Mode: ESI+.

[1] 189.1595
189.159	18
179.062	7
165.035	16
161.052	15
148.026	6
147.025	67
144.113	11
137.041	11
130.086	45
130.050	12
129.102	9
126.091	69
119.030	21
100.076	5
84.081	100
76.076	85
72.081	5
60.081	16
Composition C9H21N2O2+; not identified further. Confidence 1.00. tR 0.3 min.
Peak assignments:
- 60.081 = C3H10N+
- 72.081 = C4H10N+
- 76.076 = C3H10NO+
- 84.081 = C5H10N+
- 100.076 = C5H10NO+ (loss of C4H11NO)
- 126.091 = C7H12NO+ (loss of C2H9NO)
- 129.102 = C6H13N2O+ (loss of C3H8O)
- 130.086 = C6H12NO2+ (loss of C3H9N)
- 189.159 = precursor

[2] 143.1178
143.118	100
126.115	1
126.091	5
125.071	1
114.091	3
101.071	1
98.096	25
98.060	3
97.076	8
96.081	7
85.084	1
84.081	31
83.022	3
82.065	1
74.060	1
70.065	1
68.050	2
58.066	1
Composition C7H15N2O+; not identified further. May be an in-source fragment. Confidence 0.98. tR 0.3 min.
Peak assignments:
- 68.050 = C4H6N+ (loss of C3H9NO)
- 70.065 = C4H8N+ (loss of C3H7NO)
- 84.081 = C5H10N+ (loss of C2H5NO)
- 96.081 = C6H10N+ (loss of CH5NO)
- 97.076 = C5H9N2+ (loss of C2H6O)
- 98.060 = C5H8NO+ (loss of C2H7N)
- 98.096 = C6H12N+ (loss of CH3NO)
- 114.091 = C6H12NO+ (loss of CH3N)
- 126.091 = C7H12NO+ (loss of NH3)
- 143.118 = precursor

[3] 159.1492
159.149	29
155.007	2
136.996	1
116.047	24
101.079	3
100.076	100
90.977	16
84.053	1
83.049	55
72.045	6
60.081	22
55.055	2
Composition C8H19N2O+; not identified further. Confidence 1.00. tR 0.2 min.
Peak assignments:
- 60.081 = C3H10N+ (loss of C5H9NO)
- 72.045 = C3H6NO+ (loss of C5H13N)
- 83.049 = C5H7O+ (loss of C3H12N2)
- 100.076 = C5H10NO+ (loss of C3H9N)
- 159.149 = precursor
Ranked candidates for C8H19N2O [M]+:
- (5-amino-5-oxopentyl)-trimethylazanium, C[N+](C)(C)CCCCC(N)=O: 0.16
- CC(CC(N)=O)C[N+](C)(C)C (in silico): 0.15
- (5-amino-5-oxopentan-2-yl)-trimethylazanium, CC(CCC(N)=O)[N+](C)(C)C: 0.09
- none of these: 0.60

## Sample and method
Sample origin: Homo sapiens
Mass spectrometer: Q Exactive
Material: urine
Method: C18 RP-UHPLC, positive mode, Q Exactive
Dataset: IIN - Seed Urine Data
